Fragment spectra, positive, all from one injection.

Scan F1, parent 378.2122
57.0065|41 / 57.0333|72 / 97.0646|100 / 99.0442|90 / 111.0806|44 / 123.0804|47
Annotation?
Likely formula C17H28O8 ([M+NH4]+, ion C17H32NO8+). Observed at 10.9 min. CE 30.
Possible structures for C17H28O8 [M+NH4]+ (probability): C(OCC(COCC1CO1)(COCC1CO1)COCC1CO1)C1CO1 0.28; CCC(=O)OCC(COC(=O)CC)(COC(=O)CC)COC(=O)CC 0.05; other 0.67
Peaks: 57.0333 C3H5O+; 97.0646 C6H9O+; 99.0442 C5H7O2+; 111.0806 C7H11O+; 123.0804 C8H11O+

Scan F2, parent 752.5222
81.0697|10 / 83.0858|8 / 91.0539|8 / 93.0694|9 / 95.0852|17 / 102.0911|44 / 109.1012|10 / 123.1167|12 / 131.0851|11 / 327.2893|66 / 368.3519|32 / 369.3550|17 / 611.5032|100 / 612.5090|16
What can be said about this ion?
Level 3: PE 37:5 | C42H74NO8P | [M+H]+. Observed at 10.9 min. CE 30.
Peaks: 81.0697 C6H9+; 83.0858 C6H11+; 91.0539 C7H7+; 93.0694 C7H9+; 95.0852 C7H11+; 102.0911 C5H12NO+; 109.1012 C8H13+; 123.1167 C9H15+; 131.0851 C10H11+; 327.2893 C20H39O3+; 368.3519 C23H46NO2+; 611.5032 C40H67O4+

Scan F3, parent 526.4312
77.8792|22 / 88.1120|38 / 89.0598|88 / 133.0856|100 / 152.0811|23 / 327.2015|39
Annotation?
Composition C27H60NO8+; not identified further. Observed at 11.1 min. CE 30.
Peaks: 327.2015 C14H31O8+

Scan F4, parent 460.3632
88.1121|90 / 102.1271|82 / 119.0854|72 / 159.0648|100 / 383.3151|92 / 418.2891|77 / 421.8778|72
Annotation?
Composition C25H50NO6+; not identified further. Observed at 11.1 min. CE 30.
Peaks: 119.0854 C9H11+; 159.0648 C7H11O4+; 383.3151 C23H43O4+ loss of C2H7NO2

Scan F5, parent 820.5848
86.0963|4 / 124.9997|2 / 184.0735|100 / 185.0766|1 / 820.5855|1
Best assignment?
Likely formula C47H82NO8P ([M+H]+, ion C47H83NO8P+). Observed at 11.0 min. CE 30.
Peaks: 184.0735 C5H15NO4P+; 820.5855 C47H83NO8P+ (precursor)

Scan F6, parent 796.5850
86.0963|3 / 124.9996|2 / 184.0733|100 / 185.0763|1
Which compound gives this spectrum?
Best ion formula, uncertain: C45H83NO8P+. Observed at 10.9 min. CE 30.
Peaks: 184.0733 C5H15NO4P+

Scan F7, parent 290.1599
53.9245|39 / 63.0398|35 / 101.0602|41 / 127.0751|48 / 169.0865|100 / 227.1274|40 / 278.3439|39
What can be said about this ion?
Composition C13H24NO6+; not identified further. Observed at 11.2 min. CE 30.
Peaks: 101.0602 C5H9O2+; 127.0751 C7H11O2+; 169.0865 C9H13O3+; 227.1274 C12H19O4+ loss of CH5NO2

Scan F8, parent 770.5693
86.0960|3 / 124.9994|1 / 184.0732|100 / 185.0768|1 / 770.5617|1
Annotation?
Likely formula C43H80NO8P ([M+H]+, ion C43H81NO8P+). Observed at 11.0 min. CE 30.
Peaks: 184.0732 C5H15NO4P+; 770.5617 C43H81NO8P+ (precursor)

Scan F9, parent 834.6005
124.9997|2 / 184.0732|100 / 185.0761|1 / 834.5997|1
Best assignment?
[M+H]+ of PC 40:6, C48H84NO8P. Observed at 10.9 min. CE 30.
Peaks: 184.0732 C5H15NO4P+; 834.5997 C48H85NO8P+ (precursor)

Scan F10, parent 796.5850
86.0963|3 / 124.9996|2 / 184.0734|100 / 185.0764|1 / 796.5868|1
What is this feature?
Best ion formula, uncertain: C45H83NO8P+. Observed at 11.1 min. CE 30.
Peaks: 184.0734 C5H15NO4P+; 796.5868 C45H83NO8P+ (precursor)

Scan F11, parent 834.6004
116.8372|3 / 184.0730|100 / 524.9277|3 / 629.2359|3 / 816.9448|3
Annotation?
PC 40:6, C48H84NO8P, [M+H]+; phosphatidylcholine by its class-specific fragments. Observed at 11.1 min. CE 30.
Peaks: 184.0730 C5H15NO4P+

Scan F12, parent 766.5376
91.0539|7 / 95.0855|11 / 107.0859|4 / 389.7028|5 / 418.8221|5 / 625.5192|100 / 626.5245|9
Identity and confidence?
Lipid: PE 38:5 (C43H76NO8P, [M+H]+). Observed at 11.0 min. CE 30.
Peaks: 91.0539 C7H7+; 95.0855 C7H11+; 107.0859 C8H11+; 625.5192 C41H69O4+

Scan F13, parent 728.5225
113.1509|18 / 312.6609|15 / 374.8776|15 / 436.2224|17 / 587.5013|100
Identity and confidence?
PE 35:3, C40H74NO8P, [M+H]+; phosphatidylethanolamine by its class-specific fragments. Observed at 11.0 min. CE 30.
Peaks: 587.5013 C38H67O4+

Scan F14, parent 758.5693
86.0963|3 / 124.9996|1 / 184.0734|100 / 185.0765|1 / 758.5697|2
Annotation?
[M+H]+ of PC 34:2, C42H80NO8P. Observed at 11.0 min. CE 30.
Peaks: 184.0734 C5H15NO4P+; 758.5697 C42H81NO8P+ (precursor)

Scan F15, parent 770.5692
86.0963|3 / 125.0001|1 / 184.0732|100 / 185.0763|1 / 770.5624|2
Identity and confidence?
Likely formula C43H80NO8P ([M+H]+, ion C43H81NO8P+). Observed at 10.9 min. CE 30.
Peaks: 184.0732 C5H15NO4P+; 770.5624 C43H81NO8P+ (precursor)

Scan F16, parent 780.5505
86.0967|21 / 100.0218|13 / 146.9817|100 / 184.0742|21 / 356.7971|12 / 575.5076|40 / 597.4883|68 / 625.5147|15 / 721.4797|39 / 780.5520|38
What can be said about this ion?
Likely formula C42H80NO8P ([M+Na]+, ion C42H80NNaO8P+). Observed at 11.1 min. CE 30.
Peaks: 86.0967 C5H12N+; 146.9817 C2H5NaO4P+; 597.4883 C39H65O4+; 780.5520 C42H80NNaO8P+ (precursor)

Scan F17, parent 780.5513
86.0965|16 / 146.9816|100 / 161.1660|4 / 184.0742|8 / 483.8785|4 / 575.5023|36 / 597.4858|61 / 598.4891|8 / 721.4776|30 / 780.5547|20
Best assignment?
Likely formula C42H80NO8P ([M+Na]+, ion C42H80NNaO8P+). Observed at 11.0 min. CE 30.
Peaks: 86.0965 C5H12N+; 146.9816 C2H5NaO4P+; 575.5023 C37H67O4+; 721.4776 C39H71NaO8P+ loss of C3H9N; 780.5547 C42H80NNaO8P+ (precursor)

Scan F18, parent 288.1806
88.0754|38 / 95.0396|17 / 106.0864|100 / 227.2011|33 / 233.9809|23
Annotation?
Composition C14H26NO5+; not identified further. Observed at 11.0 min. CE 30.
Peaks: 88.0754 C4H10NO+; 106.0864 C4H12NO2+

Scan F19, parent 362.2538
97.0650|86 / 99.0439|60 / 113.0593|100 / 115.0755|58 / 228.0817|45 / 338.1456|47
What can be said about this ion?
Composition C18H36NO6+; not identified further. Observed at 10.9 min. CE 30.
Peaks: 97.0650 C6H9O+; 99.0439 C5H7O2+; 113.0593 C6H9O2+; 115.0755 C6H11O2+

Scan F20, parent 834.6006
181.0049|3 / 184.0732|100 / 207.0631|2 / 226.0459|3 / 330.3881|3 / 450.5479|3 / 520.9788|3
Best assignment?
phosphatidylcholine; PC 40:6; C48H84NO8P; [M+H]+. Observed at 11.2 min. CE 30.
Peaks: 184.0732 C5H15NO4P+

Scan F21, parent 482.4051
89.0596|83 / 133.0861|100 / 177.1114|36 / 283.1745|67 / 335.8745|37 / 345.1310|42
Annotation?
Likely formula C25H52O7 ([M+NH4]+, ion C25H56NO7+). Likely class: Organooxygen compounds. Observed at 11.1 min. CE 30.
Possible structures for C25H52O7 [M+NH4]+ (probability): CCCCCCCCCCCCCOCCOCCOCCOCCOCCOCCO 0.28; CCCCCCCCCCCC(C)OCCOCCOCCOCCOCCOCCO (in silico) 0.06; other 0.66
Peaks: 283.1745 C12H27O7+

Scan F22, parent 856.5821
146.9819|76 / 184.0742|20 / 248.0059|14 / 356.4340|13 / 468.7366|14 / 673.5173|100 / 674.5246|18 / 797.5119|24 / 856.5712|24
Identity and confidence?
Likely formula C48H84NO8P ([M+Na]+, ion C48H84NNaO8P+). Likely class: Glycerophospholipids. Observed at 11.0 min. CE 30.
Peaks: 146.9819 C2H5NaO4P+; 856.5712 C48H84NNaO8P+ (precursor)

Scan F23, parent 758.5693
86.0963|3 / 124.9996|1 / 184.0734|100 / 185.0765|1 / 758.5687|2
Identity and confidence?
[M+H]+ of PC 34:2, C42H80NO8P. Observed at 11.1 min. CE 30.
Peaks: 184.0734 C5H15NO4P+; 758.5687 C42H81NO8P+ (precursor)

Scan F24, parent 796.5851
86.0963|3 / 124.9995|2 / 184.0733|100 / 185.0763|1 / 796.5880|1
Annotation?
Best ion formula, uncertain: C45H83NO8P+. Observed at 11.0 min. CE 30.
Peaks: 184.0733 C5H15NO4P+; 796.5880 C45H83NO8P+ (precursor)

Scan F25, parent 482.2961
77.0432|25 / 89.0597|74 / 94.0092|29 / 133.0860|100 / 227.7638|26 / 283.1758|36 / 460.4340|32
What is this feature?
Composition C22H44NO10+; not identified further. Observed at 11.0 min. CE 30.
Peaks: 89.0597 C4H9O2+; 133.0860 C6H13O3+

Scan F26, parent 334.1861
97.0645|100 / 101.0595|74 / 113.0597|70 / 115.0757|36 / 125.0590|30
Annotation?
Composition C15H28NO7+; not identified further. Observed at 11.0 min. CE 30.
Peaks: 97.0645 C6H9O+; 101.0595 C5H9O2+; 113.0597 C6H9O2+; 115.0757 C6H11O2+; 125.0590 C7H9O2+

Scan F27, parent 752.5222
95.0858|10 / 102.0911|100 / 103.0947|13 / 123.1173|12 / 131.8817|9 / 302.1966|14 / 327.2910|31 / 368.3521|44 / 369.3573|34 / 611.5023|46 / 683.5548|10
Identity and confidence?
Likely formula C42H74NO8P ([M+H]+, ion C42H75NO8P+). Observed at 11.1 min. CE 30.
Peaks: 95.0858 C7H11+; 102.0911 C5H12NO+; 123.1173 C9H15+; 302.1966 C15H28NO5+; 327.2910 C23H37N+•; 368.3521 C23H46NO2+; 611.5023 C40H67O4+

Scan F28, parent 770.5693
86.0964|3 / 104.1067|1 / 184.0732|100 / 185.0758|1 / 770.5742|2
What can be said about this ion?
Likely formula C43H80NO8P ([M+H]+, ion C43H81NO8P+). Observed at 11.1 min. CE 30.
Peaks: 184.0732 C5H15NO4P+; 770.5742 C43H81NO8P+ (precursor)

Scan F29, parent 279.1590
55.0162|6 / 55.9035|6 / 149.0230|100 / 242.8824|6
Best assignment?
Composition C16H23O4+; not identified further. Likely class: Benzene and substituted derivatives. Observed at 11.1 min. CE 30.
Possible structures for C16H22O4 [M+H]+ (probability): Dibutyl phthalate, CCCCOC(=O)c1ccccc1C(=O)OCCCC 0.26; Octyl hydrogen phthalate, CCCCCCCCOC(=O)c1ccccc1C(=O)O 0.05; Diisobutyl phthalate, CC(C)COC(=O)c1ccccc1C(=O)OCC(C)C 0.05; other 0.64
Peaks: 149.0230 C8H5O3+

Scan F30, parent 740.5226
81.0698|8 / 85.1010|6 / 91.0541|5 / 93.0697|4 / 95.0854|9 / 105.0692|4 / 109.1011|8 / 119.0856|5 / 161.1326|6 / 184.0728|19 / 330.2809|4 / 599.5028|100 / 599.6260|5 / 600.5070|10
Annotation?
Composition C41H75NO8P+; not identified further. Observed at 11.0 min. CE 30.
Peaks: 81.0698 C6H9+; 85.1010 C6H13+; 91.0541 C7H7+; 95.0854 C7H11+; 105.0692 C8H9+; 109.1011 C8H13+; 119.0856 C9H11+; 161.1326 C12H17+; 184.0728 C5H15NO4P+; 599.5028 C39H67O4+

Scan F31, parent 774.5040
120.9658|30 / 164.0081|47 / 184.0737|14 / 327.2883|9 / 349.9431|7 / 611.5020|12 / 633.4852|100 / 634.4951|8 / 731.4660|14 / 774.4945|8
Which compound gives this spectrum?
Composition C42H74NNaO8P+; not identified further. Observed at 11.0 min. CE 30.
Peaks: 164.0081 C2H8NNaO4P+; 327.2883 C20H39O3+; 611.5020 C40H67O4+; 634.4951 C38H69NO4P+; 774.4945 C42H74NNaO8P+ (precursor)

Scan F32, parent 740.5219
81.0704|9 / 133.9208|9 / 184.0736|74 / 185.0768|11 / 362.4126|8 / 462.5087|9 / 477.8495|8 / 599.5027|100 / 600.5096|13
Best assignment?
Composition C41H75NO8P+; not identified further. Observed at 11.1 min. CE 30.
Peaks: 81.0704 C6H9+; 184.0736 C5H15NO4P+; 599.5027 C39H67O4+; 600.5096 C35H71NO4P+

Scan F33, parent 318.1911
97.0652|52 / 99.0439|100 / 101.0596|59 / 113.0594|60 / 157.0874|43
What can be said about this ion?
Composition C15H28NO6+; not identified further. Observed at 10.9 min. CE 30.
Peaks: 97.0652 C6H9O+; 99.0439 C5H7O2+; 101.0596 C5H9O2+; 113.0594 C6H9O2+; 157.0874 C11H11N+•

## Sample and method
Organism or sample type: Caenorhabditis elegans
MS platform: Thermo Orbitrap ID-X Tribrid
Sample metadata: genotype: osm-8(dr170) mutant; time: day 1 adult; medium: NGM plates with OP50, 51 mM NaCl; material: whole worms (day 1 adults); method: positive mode lipidomics, C18; chromatography: Reversed phase; Thermo Accucore Vanquish C18+ UHPLC (100 x 2.1mm, 1.5um)
Dataset: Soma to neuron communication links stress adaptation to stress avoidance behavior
